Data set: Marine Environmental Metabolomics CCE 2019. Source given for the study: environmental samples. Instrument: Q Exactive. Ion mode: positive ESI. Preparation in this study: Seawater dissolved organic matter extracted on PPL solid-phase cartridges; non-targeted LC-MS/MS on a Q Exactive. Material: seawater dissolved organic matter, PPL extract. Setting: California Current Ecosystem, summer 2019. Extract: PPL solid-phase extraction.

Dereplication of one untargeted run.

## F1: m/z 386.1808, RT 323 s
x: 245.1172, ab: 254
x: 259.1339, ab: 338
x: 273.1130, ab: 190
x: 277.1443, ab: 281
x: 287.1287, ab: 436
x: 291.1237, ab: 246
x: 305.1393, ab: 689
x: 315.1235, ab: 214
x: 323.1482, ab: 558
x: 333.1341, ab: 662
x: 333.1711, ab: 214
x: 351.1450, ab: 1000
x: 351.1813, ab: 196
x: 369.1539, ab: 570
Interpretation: Ion C18H28NO8+, likely [M+NH4]+ of C18H24O8; structure open.
Peak assignments: 351.1450: C18H23O7+ loss of H2O + NH3 | 333.1341: C18H21O6+ loss of 2 H2O + NH3 | 315.1235: C18H19O5+ loss of H9NO3 | 305.1393: C17H21O5+ loss of CH7NO3 | 291.1237: C16H19O5+ loss of C2H9NO3 | 287.1287: C17H19O4+ loss of CH9NO4 | 277.1443: C16H21O4+ loss of C2H7NO4 | 273.1130: C16H17O4+ loss of C2H11NO4 | 259.1339: C16H19O3+ loss of C2H9NO5 | 245.1172: C15H17O3+ loss of C3H11NO5

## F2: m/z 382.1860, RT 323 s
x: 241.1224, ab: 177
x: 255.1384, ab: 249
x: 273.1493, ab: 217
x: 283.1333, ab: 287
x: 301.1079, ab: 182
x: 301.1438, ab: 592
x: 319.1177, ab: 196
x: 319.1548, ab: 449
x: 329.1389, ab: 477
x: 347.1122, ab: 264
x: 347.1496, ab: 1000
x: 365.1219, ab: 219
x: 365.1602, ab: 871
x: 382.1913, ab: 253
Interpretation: Ion C19H28NO7+, likely [M+NH4]+ of C19H24O7; structure open.
Peak assignments: 382.1913: C19H28NO7+ (precursor) | 365.1602: C19H25O7+ loss of NH3 | 347.1496: C19H23O6+ loss of H2O + NH3 | 329.1389: C19H21O5+ loss of 2 H2O + NH3 | 319.1548: C18H23O5+ loss of CH5NO2 | 319.1177: C17H19O6+ loss of C2H9NO | 301.1438: C18H21O4+ loss of CH7NO3 | 301.1079: C17H17O5+ loss of C2H11NO2 | 283.1333: C18H19O3+ loss of CH9NO4 | 273.1493: C17H21O3+ loss of C2H7NO4 | 255.1384: C17H19O2+ loss of C2H9NO5 | 241.1224: C16H17O2+ loss of C3H11NO5

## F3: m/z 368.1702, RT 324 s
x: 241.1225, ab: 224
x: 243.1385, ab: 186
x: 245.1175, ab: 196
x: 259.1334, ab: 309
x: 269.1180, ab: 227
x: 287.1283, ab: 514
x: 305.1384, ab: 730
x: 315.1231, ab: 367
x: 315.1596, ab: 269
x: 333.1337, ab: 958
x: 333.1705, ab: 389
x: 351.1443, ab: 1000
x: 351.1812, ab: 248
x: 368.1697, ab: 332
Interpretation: The ion is C18H26NO7+.
Peak assignments: 368.1697: C18H26NO7+ (precursor) | 351.1443: C18H23O7+ loss of NH3 | 333.1337: C18H21O6+ loss of H2O + NH3 | 315.1231: C18H19O5+ loss of 2 H2O + NH3 | 305.1384: C17H21O5+ loss of CH5NO2 | 287.1283: C17H19O4+ loss of CH7NO3 | 269.1180: C17H17O3+ loss of CH9NO4 | 259.1334: C16H19O3+ loss of C2H7NO4 | 245.1175: C15H17O3+ loss of C3H9NO4 | 243.1385: C16H19O2+ loss of C2H7NO5 | 241.1225: C16H17O2+ loss of C2H9NO5

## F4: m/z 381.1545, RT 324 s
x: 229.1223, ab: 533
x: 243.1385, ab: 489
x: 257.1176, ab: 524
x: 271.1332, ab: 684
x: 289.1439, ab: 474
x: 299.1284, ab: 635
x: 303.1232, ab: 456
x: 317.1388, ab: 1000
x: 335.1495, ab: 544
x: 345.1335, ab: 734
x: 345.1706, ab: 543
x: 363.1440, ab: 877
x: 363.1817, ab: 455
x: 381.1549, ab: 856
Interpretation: The ion is C19H25O8+.
Peak assignments: 381.1549: C19H25O8+ (precursor) | 363.1440: C19H23O7+ loss of H2O | 345.1335: C19H21O6+ loss of 2 H2O | 335.1495: C18H23O6+ loss of CH2O2 | 317.1388: C18H21O5+ loss of CH2O2 + H2O | 303.1232: C17H19O5+ loss of C2H6O3 | 299.1284: C18H19O4+ loss of CH6O4 | 289.1439: C17H21O4+ loss of C2H4O4 | 271.1332: C17H19O3+ loss of C2H6O5 | 257.1176: C16H17O3+ loss of C3H8O5 | 243.1385: C16H19O2+ loss of C3H6O6 | 229.1223: C15H17O2+ loss of C4H8O6

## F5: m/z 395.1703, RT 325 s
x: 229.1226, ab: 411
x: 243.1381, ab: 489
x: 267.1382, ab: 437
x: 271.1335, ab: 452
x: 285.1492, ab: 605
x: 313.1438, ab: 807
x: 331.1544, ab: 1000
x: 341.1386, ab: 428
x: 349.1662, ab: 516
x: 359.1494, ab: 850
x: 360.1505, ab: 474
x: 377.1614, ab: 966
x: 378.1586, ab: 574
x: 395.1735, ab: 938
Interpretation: The ion is C20H27O8+. Class: Prenol lipids.
Peak assignments: 395.1735: C20H27O8+ (precursor) | 377.1614: C20H25O7+ loss of H2O | 359.1494: C20H23O6+ loss of 2 H2O | 349.1662: C19H25O6+ loss of CH2O2 | 341.1386: C20H21O5+ loss of 3 H2O | 331.1544: C19H23O5+ loss of CH2O2 + H2O | 313.1438: C19H21O4+ loss of CH6O4 | 285.1492: C18H21O3+ loss of C2H6O5 | 271.1335: C17H19O3+ loss of C3H8O5 | 267.1382: C18H19O2+ loss of C2H8O6 | 243.1381: C16H19O2+ loss of C4H8O6 | 229.1226: C15H17O2+ loss of C5H10O6
